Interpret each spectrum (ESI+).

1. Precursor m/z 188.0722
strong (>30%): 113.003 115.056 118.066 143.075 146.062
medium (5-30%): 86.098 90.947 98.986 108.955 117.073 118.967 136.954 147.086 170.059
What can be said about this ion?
Composition C11H10NO2+; not identified further. Retention time: 0.8 min.

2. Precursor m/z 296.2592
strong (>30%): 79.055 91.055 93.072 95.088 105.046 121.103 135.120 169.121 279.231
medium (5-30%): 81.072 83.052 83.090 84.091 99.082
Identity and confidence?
Composition C18H34NO2+; not identified further. Retention time: 3.1 min.

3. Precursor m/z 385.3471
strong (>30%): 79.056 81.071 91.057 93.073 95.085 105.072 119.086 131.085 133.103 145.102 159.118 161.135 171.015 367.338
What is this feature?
Composition C27H45O+; not identified further. Class: Steroids and steroid derivatives. Retention time: 4.3 min.

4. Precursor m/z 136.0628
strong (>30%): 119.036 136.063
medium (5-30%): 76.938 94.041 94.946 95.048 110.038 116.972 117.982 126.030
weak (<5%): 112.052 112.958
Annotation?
Fragment formulas: 119.036 C5H3N4+, 94.041 C4H4N3+. Composition C5H6N5+; not identified further. Class: Imidazopyrimidines. Retention time: 4.7 min.

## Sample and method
Source: Mus musculus
MS platform: maXis
Health: uninfected control
Material: heart tissue
Study: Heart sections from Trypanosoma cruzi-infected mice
